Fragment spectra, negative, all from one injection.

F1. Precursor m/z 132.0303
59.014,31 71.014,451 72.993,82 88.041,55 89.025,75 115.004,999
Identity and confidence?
Composition C4H6NO4-; not identified further. Likely class: Carboxylic acids and derivatives. (p = 1.00). Elutes at 12.5 min. Energy setting: 40.
Fragment ions: 71.014 C3H3O2- loss of CH3NO2 | 72.993 C2HO3- loss of C2H5NO | 88.041 C3H6NO2- loss of CO2 | 89.025 C3H5O3- loss of HNCO | 115.004 C4H3O4- loss of NH3

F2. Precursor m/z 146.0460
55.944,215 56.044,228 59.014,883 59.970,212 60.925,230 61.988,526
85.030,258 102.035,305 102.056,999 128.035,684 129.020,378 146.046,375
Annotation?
Composition C5H8NO4-; not identified further. (p = 1.00). Elutes at 12.6 min. Energy setting: 40.
Fragment ions: 59.014 C2H3O2- loss of C3H5NO2 | 85.030 C4H5O2- loss of CH3NO2 | 102.056 C4H8NO2- loss of CO2 | 128.035 C5H6NO3- loss of H2O | 129.020 C5H5O4- loss of NH3 | 146.046 precursor

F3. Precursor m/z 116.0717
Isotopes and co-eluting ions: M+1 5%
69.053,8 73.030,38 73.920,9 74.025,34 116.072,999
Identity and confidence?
Composition C5H10NO2-; not identified further. (p = 0.96). Elutes at 12.6 min. Energy setting: 40.
Fragment ions: 73.030 C3H5O2- loss of C2H5N | 74.025 C2H4NO2- loss of C3H6 | 116.072 precursor

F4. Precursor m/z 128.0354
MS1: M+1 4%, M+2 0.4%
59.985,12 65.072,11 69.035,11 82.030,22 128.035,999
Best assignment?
Composition C5H6NO3-; not identified further. (p = 0.96). Elutes at 12.8 min. Energy setting: 40.
Fragment ions: 69.035 C4H5O- loss of CHNO2 | 82.030 C4H4NO- loss of CH2O2 | 128.035 precursor

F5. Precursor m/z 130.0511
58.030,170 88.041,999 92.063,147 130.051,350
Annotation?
Composition C5H8NO3-; not identified further. (p = 1.00). Elutes at 12.9 min. Energy setting: 40.
Fragment ions: 58.030 C2H4NO- loss of C3H4O2 | 88.041 C3H6NO2- loss of C2H2O | 130.051 precursor

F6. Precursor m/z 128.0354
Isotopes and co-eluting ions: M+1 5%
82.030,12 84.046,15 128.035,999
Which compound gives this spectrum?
Composition C5H6NO3-; not identified further. (p = 1.00). Elutes at 12.6 min. Energy setting: 40.
Fragment ions: 82.030 C4H4NO- loss of CH2O2 | 84.046 C4H6NO- loss of CO2 | 128.035 precursor

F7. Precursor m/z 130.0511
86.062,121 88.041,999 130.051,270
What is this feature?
Composition C5H8NO3-; not identified further. (p = 0.99). Elutes at 12.7 min. Energy setting: 40.
Fragment ions: 86.062 C4H8NO- loss of CO2 | 88.041 C3H6NO2- loss of C2H2O | 130.051 precursor

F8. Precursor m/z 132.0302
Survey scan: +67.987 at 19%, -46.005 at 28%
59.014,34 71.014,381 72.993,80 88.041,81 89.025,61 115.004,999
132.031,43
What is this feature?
Composition C4H6NO4-; not identified further. Likely class: Carboxylic acids and derivatives. (p = 1.00). Elutes at 13.2 min. Energy setting: 40.
Fragment ions: 71.014 C3H3O2- loss of CH3NO2 | 72.993 C2HO3- loss of C2H5NO | 88.041 C3H6NO2- loss of CO2 | 89.025 C3H5O3- loss of HNCO | 115.004 C4H3O4- loss of NH3 | 132.031 precursor

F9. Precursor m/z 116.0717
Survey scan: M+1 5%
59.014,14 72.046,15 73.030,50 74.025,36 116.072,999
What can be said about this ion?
Composition C5H10NO2-; not identified further. (p = 1.00). Elutes at 12.8 min. Energy setting: 40.
Fragment ions: 59.014 C2H3O2- loss of C3H7N | 72.046 C3H6NO- loss of C2H4O | 73.030 C3H5O2- loss of C2H5N | 74.025 C2H4NO2- loss of C3H6 | 116.072 precursor

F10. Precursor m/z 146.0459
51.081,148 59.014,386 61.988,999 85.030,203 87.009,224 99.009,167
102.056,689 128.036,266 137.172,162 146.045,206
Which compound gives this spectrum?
Composition C5H8NO4-; not identified further. (p = 1.00). Elutes at 12.8 min. Energy setting: 40.
Fragment ions: 59.014 C2H3O2- loss of C3H5NO2 | 85.030 C4H5O2- loss of CH3NO2 | 87.009 C3H3O3- loss of C2H5NO | 99.009 C4H3O3- loss of CH5NO | 102.056 C4H8NO2- loss of CO2 | 128.036 C5H6NO3- loss of H2O | 146.045 precursor

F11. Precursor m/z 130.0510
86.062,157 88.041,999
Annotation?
Composition C5H8NO3-; not identified further. (p = 1.00). Elutes at 13.1 min. Energy setting: 40.
Fragment ions: 86.062 C4H8NO- loss of CO2 | 88.041 C3H6NO2- loss of C2H2O

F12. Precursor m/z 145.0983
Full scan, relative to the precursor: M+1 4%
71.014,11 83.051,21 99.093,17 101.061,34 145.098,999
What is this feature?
Composition C6H13N2O2-; not identified further. (p = 1.00). Elutes at 12.7 min. Energy setting: 40.
Fragment ions: 71.014 C3H3O2- loss of C3H10N2 | 83.051 C5H7O- loss of CH6N2O | 99.093 C5H11N2- loss of CH2O2 | 101.061 C5H9O2- loss of CH4N2 | 145.098 precursor

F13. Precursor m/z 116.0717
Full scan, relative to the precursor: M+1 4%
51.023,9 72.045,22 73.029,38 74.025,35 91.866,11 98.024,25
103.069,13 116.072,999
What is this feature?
Composition C5H10NO2-; not identified further. (p = 1.00). Elutes at 12.9 min. Energy setting: 40.
Fragment ions: 72.045 C3H6NO- loss of C2H4O | 73.029 C3H5O2- loss of C2H5N | 74.025 C2H4NO2- loss of C3H6 | 116.072 precursor

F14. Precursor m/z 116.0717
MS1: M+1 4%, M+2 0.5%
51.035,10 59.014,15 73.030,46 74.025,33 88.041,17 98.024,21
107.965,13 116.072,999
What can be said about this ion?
Composition C5H10NO2-; not identified further. (p = 1.00). Elutes at 13.1 min. Energy setting: 40.
Fragment ions: 59.014 C2H3O2- loss of C3H7N | 73.030 C3H5O2- loss of C2H5N | 74.025 C2H4NO2- loss of C3H6 | 88.041 C3H6NO2- loss of C2H4 | 116.072 precursor

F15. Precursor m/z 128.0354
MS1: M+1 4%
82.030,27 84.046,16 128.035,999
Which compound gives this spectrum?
Composition C5H6NO3-; not identified further. Likely class: Carboxylic acids and derivatives. (p = 1.00). Elutes at 13.0 min. Energy setting: 40.
Fragment ions: 82.030 C4H4NO- loss of CH2O2 | 84.046 C4H6NO- loss of CO2 | 128.035 precursor

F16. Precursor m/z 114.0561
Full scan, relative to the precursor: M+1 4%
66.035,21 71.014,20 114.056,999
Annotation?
Likely formula C5H9NO2 ([M-H]-, ion C5H8NO2-). (p = 0.99). Elutes at 12.5 min. Energy setting: 40.
Fragment ions: 66.035 C4H4N- loss of CH4O2 | 71.014 C3H3O2- loss of C2H5N | 114.056 precursor
Candidates for C5H9NO2 [M-H]-, with the chance of each: Proline, O=C(O)C1CCCN1: 0.14 | 4-methylazetidine-2-carboxylic acid, CC1CC(C(=O)O)N1: 0.11 | 3-aminocyclobutane-1-carboxylic acid, NC1CC(C(=O)O)C1: 0.08 | 1-methylazetidine-2-carboxylic acid, CN1CCC1C(=O)O: 0.04 | 2-(ethenylamino)propanoic acid, C=CNC(C)C(=O)O: 0.04 | not listed: 0.59

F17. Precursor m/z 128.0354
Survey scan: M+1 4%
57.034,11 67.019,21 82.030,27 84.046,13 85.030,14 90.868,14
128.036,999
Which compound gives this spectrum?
Composition C5H6NO3-; not identified further. (p = 0.99). Elutes at 12.4 min. Energy setting: 40.
Fragment ions: 57.034 C3H5O- loss of C2HNO2 | 67.019 C4H3O- loss of CH3NO2 | 82.030 C4H4NO- loss of CH2O2 | 84.046 C4H6NO- loss of CO2 | 85.030 C4H5O2- loss of HNCO | 128.036 precursor

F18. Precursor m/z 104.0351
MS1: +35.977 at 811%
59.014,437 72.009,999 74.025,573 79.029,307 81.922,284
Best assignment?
Likely formula C3H7NO3 ([M-H]-, ion C3H6NO3-). (p = 0.96). Elutes at 13.3 min. Energy setting: 40.
Fragment ions: 59.014 C2H3O2- loss of CH3NO | 72.009 C2H2NO2- loss of CH4O | 74.025 C2H4NO2- loss of CH2O
Candidates for C3H7NO3 [M-H]-, with the chance of each: SERINE, NC(CO)C(=O)O: 0.34 | 2-hydroxy-2-methoxyacetamide, COC(O)C(N)=O: 0.10 | 2,3-dihydroxypropanamide, NC(=O)C(O)CO: 0.05 | not listed: 0.51

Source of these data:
Organism or sample type: Mus musculus
Acquired on: Thermo Q Exactive Orbitrap
Material: tumor interstitial fluid (pancreatic ductal adenocarcinoma)
Genotype: control (Arg1fl/fl)
Sample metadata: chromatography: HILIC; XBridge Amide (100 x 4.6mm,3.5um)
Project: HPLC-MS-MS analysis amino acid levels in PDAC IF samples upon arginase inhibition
